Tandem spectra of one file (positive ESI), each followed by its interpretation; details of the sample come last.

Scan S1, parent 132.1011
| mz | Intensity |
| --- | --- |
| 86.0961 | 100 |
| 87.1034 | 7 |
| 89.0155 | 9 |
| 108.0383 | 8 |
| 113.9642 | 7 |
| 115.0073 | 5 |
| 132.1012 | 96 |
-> Ion C6H14NO2+, likely [M+H]+ of C6H13NO2; structure open. Likely class: Carboxylic acids and derivatives. Observed at 405 s.
Structure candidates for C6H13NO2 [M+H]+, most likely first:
- Leucine, CC(C)CC(N)C(=O)O (0.15)
- Isoleucine, CCC(C)C(N)C(=O)O (0.05)
- none of these (0.80)
Peak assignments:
- 86.0961 C5H12N+ loss of CH2O2
- 132.1012 precursor

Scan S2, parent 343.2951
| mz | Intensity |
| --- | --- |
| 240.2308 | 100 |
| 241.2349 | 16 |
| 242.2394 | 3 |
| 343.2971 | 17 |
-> Ion formula C19H39N2O3+; adduct and structure open. Observed at 406 s.
Peak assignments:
- 240.2308 C15H30NO+
- 343.2971 precursor

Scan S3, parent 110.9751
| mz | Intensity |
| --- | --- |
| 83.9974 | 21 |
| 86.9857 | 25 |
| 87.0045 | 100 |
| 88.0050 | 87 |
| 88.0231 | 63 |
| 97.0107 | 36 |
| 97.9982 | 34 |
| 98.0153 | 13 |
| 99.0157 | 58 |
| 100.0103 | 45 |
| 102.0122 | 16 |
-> Not annotated. Observed at 411 s.

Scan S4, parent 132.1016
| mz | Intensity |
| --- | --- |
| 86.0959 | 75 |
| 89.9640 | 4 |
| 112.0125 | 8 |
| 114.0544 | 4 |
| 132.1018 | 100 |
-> Ion C6H14NO2+, likely [M+H]+ of C6H13NO2; structure open. Observed at 439 s.
Structure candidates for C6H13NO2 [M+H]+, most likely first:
- Isoleucine, CCC(C)C(N)C(=O)O (0.26)
- Leucine, CC(C)CC(N)C(=O)O (0.04)
- none of these (0.70)
Peak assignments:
- 86.0959 C5H12N+ loss of CH2O2
- 132.1018 precursor

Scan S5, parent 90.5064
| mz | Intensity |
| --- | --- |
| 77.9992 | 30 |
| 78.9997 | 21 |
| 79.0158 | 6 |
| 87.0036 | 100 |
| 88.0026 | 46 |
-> Not annotated. Observed at 496 s.

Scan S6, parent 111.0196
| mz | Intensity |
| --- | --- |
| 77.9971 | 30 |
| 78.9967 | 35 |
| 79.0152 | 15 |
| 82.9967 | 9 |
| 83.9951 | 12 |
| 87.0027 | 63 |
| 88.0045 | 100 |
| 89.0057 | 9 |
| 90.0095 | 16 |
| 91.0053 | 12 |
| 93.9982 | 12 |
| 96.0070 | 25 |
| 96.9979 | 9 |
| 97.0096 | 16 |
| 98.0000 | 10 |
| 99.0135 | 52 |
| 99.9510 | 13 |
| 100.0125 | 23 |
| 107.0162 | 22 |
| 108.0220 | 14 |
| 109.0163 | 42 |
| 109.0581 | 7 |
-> Not annotated. Observed at 534 s.

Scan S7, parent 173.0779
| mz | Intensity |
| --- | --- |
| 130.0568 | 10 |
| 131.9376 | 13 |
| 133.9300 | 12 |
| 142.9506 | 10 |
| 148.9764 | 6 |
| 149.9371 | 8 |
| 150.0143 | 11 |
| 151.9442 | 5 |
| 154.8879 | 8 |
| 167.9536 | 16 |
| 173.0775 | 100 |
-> Not annotated. Observed at 536 s.

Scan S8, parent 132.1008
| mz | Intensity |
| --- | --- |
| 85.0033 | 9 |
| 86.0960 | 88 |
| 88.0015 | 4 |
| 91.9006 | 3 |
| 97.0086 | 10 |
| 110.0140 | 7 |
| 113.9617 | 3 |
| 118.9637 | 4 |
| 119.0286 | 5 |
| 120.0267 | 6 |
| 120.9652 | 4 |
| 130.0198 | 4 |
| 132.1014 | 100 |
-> Ion C6H14NO2+, likely [M+H]+ of C6H13NO2; structure open. Likely class: Carboxylic acids and derivatives. Observed at 540 s.
Structure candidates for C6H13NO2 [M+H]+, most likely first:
- Leucine, CC(C)CC(N)C(=O)O (0.50)
- Isoleucine, CCC(C)C(N)C(=O)O (0.07)
- none of these (0.43)
Peak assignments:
- 86.0960 C5H12N+ loss of CH2O2
- 132.1014 precursor

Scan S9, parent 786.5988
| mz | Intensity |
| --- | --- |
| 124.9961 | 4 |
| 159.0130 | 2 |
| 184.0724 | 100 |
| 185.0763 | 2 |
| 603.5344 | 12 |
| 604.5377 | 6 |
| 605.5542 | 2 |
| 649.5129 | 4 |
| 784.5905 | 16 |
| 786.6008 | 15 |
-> phosphatidylcholine; PC 36:2; C44H84NO8P; [M+H]+. Observed at 552 s.
Peak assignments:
- 184.0724 C5H15NO4P+
- 603.5344 C39H71O4+
- 786.6008 precursor

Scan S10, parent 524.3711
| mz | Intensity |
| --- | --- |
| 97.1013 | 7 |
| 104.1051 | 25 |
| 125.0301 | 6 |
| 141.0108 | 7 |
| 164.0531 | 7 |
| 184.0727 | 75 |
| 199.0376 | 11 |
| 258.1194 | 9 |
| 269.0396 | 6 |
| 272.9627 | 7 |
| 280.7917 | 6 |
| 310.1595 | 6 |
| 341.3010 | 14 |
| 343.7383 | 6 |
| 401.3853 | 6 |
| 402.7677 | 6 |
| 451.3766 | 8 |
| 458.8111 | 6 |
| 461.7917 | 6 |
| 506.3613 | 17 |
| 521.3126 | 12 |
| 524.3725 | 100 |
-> Fragments are those of a lysophosphatidylcholine. Mass fits LPC 18:0, C26H54NO7P, as [M+H]+. Observed at 554 s.
Peak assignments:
- 97.1013 C7H13+
- 184.0727 C5H15NO4P+
- 506.3613 C26H53NO6P+ loss of H2O
- 524.3725 precursor

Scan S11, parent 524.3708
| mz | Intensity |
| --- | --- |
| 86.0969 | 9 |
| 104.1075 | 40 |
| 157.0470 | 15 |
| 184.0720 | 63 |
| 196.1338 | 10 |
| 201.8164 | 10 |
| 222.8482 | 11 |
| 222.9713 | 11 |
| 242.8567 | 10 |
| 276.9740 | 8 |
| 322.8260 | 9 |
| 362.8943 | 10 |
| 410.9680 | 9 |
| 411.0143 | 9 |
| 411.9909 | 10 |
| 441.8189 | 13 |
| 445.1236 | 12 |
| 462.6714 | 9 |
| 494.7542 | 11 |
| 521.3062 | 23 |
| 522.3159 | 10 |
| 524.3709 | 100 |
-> Fragments are those of a lysophosphatidylcholine. Mass fits LPC 18:0, C26H54NO7P, as [M+H]+. Branching and the place of the chain on the backbone are not determined. Observed at 555 s.
Peak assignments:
- 86.0969 C5H12N+
- 104.1075 C5H14NO+
- 184.0720 C5H15NO4P+
- 196.1338 C11H18NO2+
- 524.3709 precursor

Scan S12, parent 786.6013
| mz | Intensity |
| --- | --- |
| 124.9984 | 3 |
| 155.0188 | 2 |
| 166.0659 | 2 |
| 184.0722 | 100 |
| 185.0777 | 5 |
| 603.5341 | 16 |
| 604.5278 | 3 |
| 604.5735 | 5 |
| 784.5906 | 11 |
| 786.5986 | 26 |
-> Fragments are those of a phosphatidylcholine. Mass fits PC 36:2, C44H84NO8P, as [M+H]+. Observed at 558 s.
Peak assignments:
- 184.0722 C5H15NO4P+
- 603.5341 C39H71O4+
- 604.5735 C36H79NO3P+
- 786.5986 precursor

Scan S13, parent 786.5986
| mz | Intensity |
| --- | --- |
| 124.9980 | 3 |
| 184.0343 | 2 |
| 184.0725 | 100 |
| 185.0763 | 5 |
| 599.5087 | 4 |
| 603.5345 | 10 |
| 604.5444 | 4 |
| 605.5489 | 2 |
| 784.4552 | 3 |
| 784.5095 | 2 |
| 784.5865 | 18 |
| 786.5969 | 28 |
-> Level 3: PC 36:2 | C44H84NO8P | [M+H]+. Sum composition; the individual chains are not resolved. Observed at 560 s.
Peak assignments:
- 184.0725 C5H15NO4P+
- 603.5345 C39H71O4+
- 786.5969 precursor

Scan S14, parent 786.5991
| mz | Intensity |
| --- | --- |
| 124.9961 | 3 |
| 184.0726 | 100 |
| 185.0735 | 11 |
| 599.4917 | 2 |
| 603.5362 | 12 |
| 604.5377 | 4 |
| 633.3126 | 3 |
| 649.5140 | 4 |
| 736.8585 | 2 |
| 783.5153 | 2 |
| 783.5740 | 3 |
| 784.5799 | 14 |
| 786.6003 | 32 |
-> PC 36:2, C44H84NO8P, [M+H]+; phosphatidylcholine by its class-specific fragments. Only the total of carbons and double bonds is known. Observed at 563 s.
Peak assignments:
- 184.0726 C5H15NO4P+
- 786.6003 precursor

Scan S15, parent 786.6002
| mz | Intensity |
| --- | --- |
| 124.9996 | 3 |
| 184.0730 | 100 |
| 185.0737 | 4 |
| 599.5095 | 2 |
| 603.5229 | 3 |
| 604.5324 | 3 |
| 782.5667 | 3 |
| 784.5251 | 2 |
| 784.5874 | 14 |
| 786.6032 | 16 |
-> [M+H]+ of PC 36:2, C44H84NO8P (rule-based lipid annotation). Observed at 565 s.
Peak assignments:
- 184.0730 C5H15NO4P+
- 786.6032 precursor

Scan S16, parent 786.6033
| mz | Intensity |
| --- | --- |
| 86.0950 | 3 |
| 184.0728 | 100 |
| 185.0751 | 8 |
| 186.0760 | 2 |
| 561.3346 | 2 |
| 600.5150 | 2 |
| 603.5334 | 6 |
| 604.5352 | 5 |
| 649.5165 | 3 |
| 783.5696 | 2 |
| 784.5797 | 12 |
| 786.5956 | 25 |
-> phosphatidylcholine; PC 36:2; C44H84NO8P; [M+H]+. Observed at 567 s.
Peak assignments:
- 184.0728 C5H15NO4P+
- 603.5334 C39H71O4+
- 786.5956 precursor

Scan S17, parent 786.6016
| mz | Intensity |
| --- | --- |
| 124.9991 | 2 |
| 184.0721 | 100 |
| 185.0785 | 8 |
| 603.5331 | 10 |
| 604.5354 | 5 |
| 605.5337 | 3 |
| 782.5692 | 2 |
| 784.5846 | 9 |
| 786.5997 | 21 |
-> Lipid: PC 36:2 (C44H84NO8P, [M+H]+). Observed at 568 s.
Peak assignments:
- 184.0721 C5H15NO4P+
- 603.5331 C39H71O4+
- 786.5997 precursor

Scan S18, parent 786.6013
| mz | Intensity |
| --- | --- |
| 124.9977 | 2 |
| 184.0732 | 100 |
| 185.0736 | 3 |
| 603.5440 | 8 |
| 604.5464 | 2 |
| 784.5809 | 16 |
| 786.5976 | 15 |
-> Level 3: PC 36:2 | C44H84NO8P | [M+H]+. Observed at 570 s.
Peak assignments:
- 184.0732 C5H15NO4P+
- 786.5976 precursor

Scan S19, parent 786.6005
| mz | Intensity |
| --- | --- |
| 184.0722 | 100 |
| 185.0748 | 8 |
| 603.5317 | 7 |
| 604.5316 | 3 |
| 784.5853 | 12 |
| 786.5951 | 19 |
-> Fragments are those of a phosphatidylcholine. Mass fits PC 36:2, C44H84NO8P, as [M+H]+. Observed at 573 s.
Peak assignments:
- 184.0722 C5H15NO4P+
- 603.5317 C39H71O4+
- 786.5951 precursor

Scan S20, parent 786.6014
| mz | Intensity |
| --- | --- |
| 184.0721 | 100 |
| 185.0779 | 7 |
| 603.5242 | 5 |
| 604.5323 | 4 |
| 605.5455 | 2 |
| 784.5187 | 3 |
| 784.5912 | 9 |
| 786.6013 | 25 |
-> [M+H]+ of PC 36:2, C44H84NO8P (rule-based lipid annotation). Observed at 575 s.
Peak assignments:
- 184.0721 C5H15NO4P+
- 786.6013 precursor

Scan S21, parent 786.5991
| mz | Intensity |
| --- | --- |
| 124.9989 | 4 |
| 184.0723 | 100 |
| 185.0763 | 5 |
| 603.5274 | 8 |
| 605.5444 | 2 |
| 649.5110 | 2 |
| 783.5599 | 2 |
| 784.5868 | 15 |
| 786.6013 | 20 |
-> Fragments are those of a phosphatidylcholine. Mass fits PC 36:2, C44H84NO8P, as [M+H]+. Only the total of carbons and double bonds is known. Observed at 576 s.
Peak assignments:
- 124.9989 C2H6O4P+
- 184.0723 C5H15NO4P+
- 786.6013 precursor

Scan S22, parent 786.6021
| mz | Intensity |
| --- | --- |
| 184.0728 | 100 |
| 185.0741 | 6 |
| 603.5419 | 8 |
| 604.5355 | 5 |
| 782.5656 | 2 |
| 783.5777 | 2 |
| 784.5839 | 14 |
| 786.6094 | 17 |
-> [M+H]+ of PC 36:2, C44H84NO8P (rule-based lipid annotation). Observed at 577 s.
Peak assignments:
- 184.0728 C5H15NO4P+

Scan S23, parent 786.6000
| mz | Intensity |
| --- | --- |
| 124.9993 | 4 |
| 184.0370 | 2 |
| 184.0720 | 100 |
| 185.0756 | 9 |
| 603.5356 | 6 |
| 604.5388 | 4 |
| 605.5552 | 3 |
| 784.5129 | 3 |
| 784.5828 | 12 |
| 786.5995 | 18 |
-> Fragments are those of a phosphatidylcholine. Mass fits PC 36:2, C44H84NO8P, as [M+H]+. Only the total of carbons and double bonds is known. Observed at 579 s.
Peak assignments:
- 124.9993 C2H6O4P+
- 184.0720 C5H15NO4P+
- 786.5995 precursor

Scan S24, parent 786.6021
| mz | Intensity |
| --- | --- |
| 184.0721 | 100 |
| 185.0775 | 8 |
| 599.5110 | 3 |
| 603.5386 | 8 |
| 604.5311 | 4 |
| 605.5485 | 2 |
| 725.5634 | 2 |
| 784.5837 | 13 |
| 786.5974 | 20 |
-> Level 3: PC 36:2 | C44H84NO8P | [M+H]+. Observed at 580 s.
Peak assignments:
- 184.0721 C5H15NO4P+
- 786.5974 precursor

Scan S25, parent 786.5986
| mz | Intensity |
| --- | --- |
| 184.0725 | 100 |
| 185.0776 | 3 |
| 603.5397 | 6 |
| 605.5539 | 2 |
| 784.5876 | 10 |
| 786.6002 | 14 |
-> Lipid: PC 36:2 (C44H84NO8P, [M+H]+). Observed at 584 s.
Peak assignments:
- 184.0725 C5H15NO4P+
- 786.6002 precursor

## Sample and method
Instrument: maXis
Run details: run type: blank
Data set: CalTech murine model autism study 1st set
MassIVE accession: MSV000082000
